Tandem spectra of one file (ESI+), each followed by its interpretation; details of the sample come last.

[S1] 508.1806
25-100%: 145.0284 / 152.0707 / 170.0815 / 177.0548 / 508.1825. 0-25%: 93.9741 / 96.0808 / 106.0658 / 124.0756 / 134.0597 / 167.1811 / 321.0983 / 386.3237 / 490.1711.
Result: Ion C24H30NO11+, likely [M+H]+ of C24H29NO11; structure open. Estimated probability 0.97. Retention time: 2.2 min.
Peak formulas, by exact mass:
- m/z 96.0808 C6H10N+
- m/z 106.0658 C7H8N+
- m/z 124.0756 C7H10NO+
- m/z 134.0597 C8H8NO+
- m/z 145.0284 C9H5O2+
- m/z 152.0707 C8H10NO2+
- m/z 170.0815 C8H12NO3+
- m/z 177.0548 C10H9O3+
- m/z 321.0983 C16H17O7+
- m/z 490.1711 C24H28NO10+
- m/z 508.1825 precursor
Chance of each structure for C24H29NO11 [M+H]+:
- 0.17 COc1cc(C=CC(=O)OCC2OC(OCc3cnc(C)c(O)c3CO)C(O)C(O)C2O)ccc1O (in silico)
- 0.83 none of these

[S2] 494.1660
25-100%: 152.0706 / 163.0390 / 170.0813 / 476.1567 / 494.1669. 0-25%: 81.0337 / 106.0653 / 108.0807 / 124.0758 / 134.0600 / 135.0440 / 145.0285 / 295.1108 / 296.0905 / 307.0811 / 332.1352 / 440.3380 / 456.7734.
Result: The ion is C23H28NO11+. Estimated probability 0.96. Retention time: 1.9 min.
Peak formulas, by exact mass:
- m/z 106.0653 C7H8N+
- m/z 124.0758 C7H10NO+
- m/z 134.0600 C8H8NO+
- m/z 152.0706 C8H10NO2+
- m/z 163.0390 C9H7O3+
- m/z 170.0813 C8H12NO3+
- m/z 307.0811 C15H15O7+
- m/z 332.1352 C14H22NO8+
- m/z 476.1567 C23H26NO10+
- m/z 494.1669 precursor

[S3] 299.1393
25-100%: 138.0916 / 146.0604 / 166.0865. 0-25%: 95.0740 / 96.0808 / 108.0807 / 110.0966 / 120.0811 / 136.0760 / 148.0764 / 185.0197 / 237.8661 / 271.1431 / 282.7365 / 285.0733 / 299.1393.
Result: The ion is C17H19N2O3+. Estimated probability 0.99. Retention time: 2.4 min.
Peak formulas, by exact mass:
- m/z 96.0808 C6H10N+
- m/z 110.0966 C7H12N+
- m/z 120.0811 C8H10N+
- m/z 136.0760 C8H10NO+
- m/z 138.0916 C8H12NO+
- m/z 146.0604 C9H8NO+
- m/z 166.0865 C9H12NO2+
- m/z 299.1393 precursor

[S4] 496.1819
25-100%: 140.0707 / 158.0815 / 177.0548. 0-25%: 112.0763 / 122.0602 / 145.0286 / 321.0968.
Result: Ion formula probably C23H30NO11+. Estimated probability 0.86. Retention time: 2.4 min.
Peak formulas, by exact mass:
- m/z 145.0286 C9H5O2+
- m/z 158.0815 C7H12NO3+
- m/z 177.0548 C10H9O3+

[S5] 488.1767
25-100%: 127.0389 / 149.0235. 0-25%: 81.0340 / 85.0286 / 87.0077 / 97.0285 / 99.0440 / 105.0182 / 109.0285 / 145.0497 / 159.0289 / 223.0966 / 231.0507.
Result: Ion C21H30NO12+, likely [M+NH4]+ of C21H26O12; structure open. Estimated probability 0.96. Retention time: 3.4 min.
Peak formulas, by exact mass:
- m/z 85.0286 C4H5O2+
- m/z 87.0077 C3H3O3+
- m/z 97.0285 C5H5O2+
- m/z 105.0182 C3H5O4+
- m/z 109.0285 C6H5O2+
- m/z 127.0389 C6H7O3+
- m/z 145.0497 C6H9O4+
- m/z 149.0235 C8H5O3+
- m/z 159.0289 C6H7O5+
- m/z 223.0966 C12H15O4+
- m/z 231.0507 C9H11O7+
Chance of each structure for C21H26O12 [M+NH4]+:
- 0.17 CCCCOC(=O)c1ccccc1C(=O)OC1OC(COC(=O)CC(=O)O)C(O)C(O)C1O (in silico)
- 0.83 none of these

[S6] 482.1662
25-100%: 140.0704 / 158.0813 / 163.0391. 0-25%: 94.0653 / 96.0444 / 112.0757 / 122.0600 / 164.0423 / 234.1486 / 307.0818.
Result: The ion is C22H28NO11+. Estimated probability 0.97. Retention time: 2.2 min.
Peak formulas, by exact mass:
- m/z 94.0653 C6H8N+
- m/z 112.0757 C6H10NO+
- m/z 122.0600 C7H8NO+
- m/z 140.0704 C7H10NO2+
- m/z 158.0813 C7H12NO3+
- m/z 163.0391 C9H7O3+
- m/z 307.0818 C15H15O7+

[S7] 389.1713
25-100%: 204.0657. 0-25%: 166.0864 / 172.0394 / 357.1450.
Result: Ion C20H25N2O6+, likely [M+H]+ of C20H24N2O6; structure open. Estimated probability 0.74. Retention time: 3.0 min.
Peak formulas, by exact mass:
- m/z 172.0394 C10H6NO2+
- m/z 204.0657 C11H10NO3+
- m/z 357.1450 C19H21N2O5+

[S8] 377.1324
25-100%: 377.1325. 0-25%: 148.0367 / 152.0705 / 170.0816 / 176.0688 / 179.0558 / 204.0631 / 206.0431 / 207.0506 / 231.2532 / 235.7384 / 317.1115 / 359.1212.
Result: Formula only (level 4): C16H22N2O7, [M+Na]+. Retention time: 0.6 min.
Peak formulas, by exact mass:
- m/z 148.0367 C6H7NNaO2+
- m/z 152.0705 C8H10NO2+
- m/z 170.0816 C8H12NO3+
- m/z 176.0688 C8H11NNaO2+
- m/z 179.0558 C6H11O6+
- m/z 204.0631 C9H11NNaO3+
- m/z 206.0431 C8H9NNaO4+
- m/z 207.0506 C7H11O7+
- m/z 317.1115 C14H18N2NaO5+
- m/z 359.1212 C16H20N2NaO6+
- m/z 377.1325 precursor

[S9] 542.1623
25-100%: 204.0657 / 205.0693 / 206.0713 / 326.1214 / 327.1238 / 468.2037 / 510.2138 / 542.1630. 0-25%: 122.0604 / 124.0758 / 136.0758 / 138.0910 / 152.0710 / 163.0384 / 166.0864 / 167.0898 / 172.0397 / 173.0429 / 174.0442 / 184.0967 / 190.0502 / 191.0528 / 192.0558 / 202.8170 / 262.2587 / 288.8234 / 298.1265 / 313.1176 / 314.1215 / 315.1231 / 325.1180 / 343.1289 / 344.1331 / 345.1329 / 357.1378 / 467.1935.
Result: Ion C25H29NNaO11+, likely [M+Na]+ of C25H29NO11; structure open. Likely class: Cinnamic acids and derivatives. This ion alone may not settle the call. Estimated probability 0.91. Retention time: 2.6 min.
Peak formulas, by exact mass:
- m/z 122.0604 C7H8NO+
- m/z 124.0758 C7H10NO+
- m/z 136.0758 C8H10NO+
- m/z 138.0910 C8H12NO+
- m/z 152.0710 C8H10NO2+
- m/z 163.0384 C9H7O3+
- m/z 166.0864 C9H12NO2+
- m/z 172.0397 C10H6NO2+
- m/z 184.0967 C9H14NO3+
- m/z 190.0502 C10H8NO3+
- m/z 204.0657 C11H10NO3+
- m/z 205.0693 C6H14NaO6+
- m/z 206.0713 C13H11NaO+•
- m/z 298.1265 C12H21NNaO6+
- m/z 314.1215 C12H21NNaO7+
- m/z 315.1231 C18H19O5+
- m/z 326.1214 C13H21NNaO7+
- m/z 327.1238 C19H19O5+
- m/z 345.1329 C19H21O6+
- m/z 542.1630 precursor

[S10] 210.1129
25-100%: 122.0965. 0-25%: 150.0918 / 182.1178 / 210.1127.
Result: Ion C11H16NO3+, likely [M+H]+ of C11H15NO3; structure open. Estimated probability 1.00. Retention time: 3.6 min.
Peak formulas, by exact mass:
- m/z 122.0965 C8H12N+
- m/z 150.0918 C9H12NO+
- m/z 182.1178 C10H16NO2+
- m/z 210.1127 precursor
Chance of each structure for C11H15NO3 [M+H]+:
- 0.11 methyl 2-(3-formyl-2,5-dimethylpyrrol-1-yl)propanoate, COC(=O)C(C)n1c(C)cc(C=O)c1C
- 0.03 2-(5-formyl-2,4-dimethyl-1H-pyrrol-3-yl)ethyl acetate, CC(=O)OCCc1c(C)[nH]c(C=O)c1C
- 0.86 none of these

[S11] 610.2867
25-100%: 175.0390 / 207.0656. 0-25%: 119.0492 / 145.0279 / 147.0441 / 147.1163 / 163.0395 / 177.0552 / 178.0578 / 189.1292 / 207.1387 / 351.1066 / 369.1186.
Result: Ion C30H44NO12+, likely [M+NH4]+ of C30H40O12; structure open. Estimated probability 0.98. Retention time: 3.2 min.
Peak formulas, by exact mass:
- m/z 163.0395 C9H7O3+
- m/z 175.0390 C10H7O3+
- m/z 177.0552 C10H9O3+
- m/z 207.0656 C11H11O4+

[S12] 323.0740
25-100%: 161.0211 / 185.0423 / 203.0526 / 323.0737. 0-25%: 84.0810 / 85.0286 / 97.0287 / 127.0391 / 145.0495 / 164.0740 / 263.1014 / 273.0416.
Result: Ion C13H16NaO8+, likely [M+Na]+ of C13H16O8; structure open. Likely class: Organooxygen compounds. Estimated probability 0.98. Retention time: 1.4 min.
Peak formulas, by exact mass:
- m/z 85.0286 C4H5O2+
- m/z 97.0287 C5H5O2+
- m/z 161.0211 C7H6NaO3+
- m/z 185.0423 C6H10NaO5+
- m/z 203.0526 C6H12NaO6+
- m/z 323.0737 precursor
Chance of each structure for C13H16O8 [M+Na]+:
- 0.10 Benzoic acid + 1O, O-Hex, O=C(O)c1ccccc1OC1OC(CO)C(O)C(O)C1O
- 0.07 glucosyl salicylate, O=C(OC1OC(CO)C(O)C(O)C1O)c1ccccc1O
- 0.83 none of these

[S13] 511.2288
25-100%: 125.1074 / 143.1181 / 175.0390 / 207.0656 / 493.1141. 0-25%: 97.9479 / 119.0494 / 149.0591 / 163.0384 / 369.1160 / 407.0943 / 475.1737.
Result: Ion C24H35N2O10+, likely [M+H]+ of C24H34N2O10; structure open. Estimated probability 0.91. Retention time: 2.4 min.
Peak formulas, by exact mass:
- m/z 125.1074 C7H13N2+
- m/z 143.1181 C7H15N2O+
- m/z 163.0384 C9H7O3+
- m/z 175.0390 C10H7O3+
- m/z 207.0656 C11H11O4+

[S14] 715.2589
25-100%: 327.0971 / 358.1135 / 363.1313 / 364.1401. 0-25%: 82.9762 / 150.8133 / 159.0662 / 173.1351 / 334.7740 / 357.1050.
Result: Unassigned. Retention time: 3.6 min.

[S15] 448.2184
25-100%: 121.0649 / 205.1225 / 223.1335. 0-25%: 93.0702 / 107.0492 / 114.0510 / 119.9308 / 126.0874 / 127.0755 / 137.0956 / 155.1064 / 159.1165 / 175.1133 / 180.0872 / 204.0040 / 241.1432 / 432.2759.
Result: Formula C20H30O10 ([M+NH4]+), rings plus double bonds: 6. No structure assigned. Retention time: 1.5 min.
Peak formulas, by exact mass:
- m/z 93.0702 C7H9+
- m/z 107.0492 C7H7O+
- m/z 121.0649 C8H9O+
- m/z 127.0755 C7H11O2+
- m/z 155.1064 C9H15O2+
- m/z 159.1165 C12H15+
- m/z 205.1225 C13H17O2+
- m/z 223.1335 C13H19O3+
- m/z 241.1432 C13H21O4+

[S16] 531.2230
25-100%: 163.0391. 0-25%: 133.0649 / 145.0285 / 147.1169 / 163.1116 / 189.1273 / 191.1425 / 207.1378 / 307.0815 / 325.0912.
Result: The ion is C28H35O10+. Estimated probability 0.95. Retention time: 3.0 min.
Peak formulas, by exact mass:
- m/z 133.0649 C9H9O+
- m/z 145.0285 C9H5O2+
- m/z 147.1169 C11H15+
- m/z 163.0391 C9H7O3+
- m/z 189.1273 C13H17O+
- m/z 191.1425 C13H19O+
- m/z 207.1378 C13H19O2+

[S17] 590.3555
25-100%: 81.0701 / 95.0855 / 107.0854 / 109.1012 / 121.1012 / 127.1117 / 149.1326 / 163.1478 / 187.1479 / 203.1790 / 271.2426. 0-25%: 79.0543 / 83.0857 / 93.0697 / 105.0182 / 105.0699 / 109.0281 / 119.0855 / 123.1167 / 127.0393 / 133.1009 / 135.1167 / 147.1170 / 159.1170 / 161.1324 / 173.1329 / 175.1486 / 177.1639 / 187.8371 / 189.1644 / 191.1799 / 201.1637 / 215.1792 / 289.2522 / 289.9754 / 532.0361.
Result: Ion C29H52NO11+, likely [M+NH4]+ of C29H48O11; structure open. Estimated probability 0.81. Retention time: 4.0 min.
Peak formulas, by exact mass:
- m/z 79.0543 C6H7+
- m/z 81.0701 C6H9+
- m/z 83.0857 C6H11+
- m/z 93.0697 C7H9+
- m/z 95.0855 C7H11+
- m/z 105.0182 C3H5O4+
- m/z 105.0699 C8H9+
- m/z 107.0854 C8H11+
- m/z 109.0281 C6H5O2+
- m/z 109.1012 C8H13+
- m/z 119.0855 C9H11+
- m/z 121.1012 C9H13+
- m/z 123.1167 C9H15+
- m/z 127.0393 C6H7O3+
- m/z 127.1117 C8H15O+
- m/z 133.1009 C10H13+
- m/z 135.1167 C10H15+
- m/z 147.1170 C11H15+
- m/z 149.1326 C11H17+
- m/z 159.1170 C12H15+
- m/z 161.1324 C12H17+
- m/z 163.1478 C12H19+
- m/z 173.1329 C13H17+
- m/z 175.1486 C13H19+
- m/z 177.1639 C13H21+
- m/z 187.1479 C14H19+
- m/z 189.1644 C14H21+
- m/z 191.1799 C14H23+
- m/z 201.1637 C15H21+
- m/z 203.1790 C15H23+
- m/z 215.1792 C16H23+
- m/z 271.2426 C20H31+
- m/z 289.2522 C20H33O+

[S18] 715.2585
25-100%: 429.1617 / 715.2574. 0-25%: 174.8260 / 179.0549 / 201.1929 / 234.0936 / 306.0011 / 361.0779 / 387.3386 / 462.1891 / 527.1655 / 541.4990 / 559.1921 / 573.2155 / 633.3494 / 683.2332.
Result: No confident match or formula. Retention time: 3.4 min.

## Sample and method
Sample origin: Cucumis melo
Instrument: Q Exactive
Treatment: Pseudomonas 1606
Material: leaf 4
Study: bacterized plants
Tags: Bacterized plants
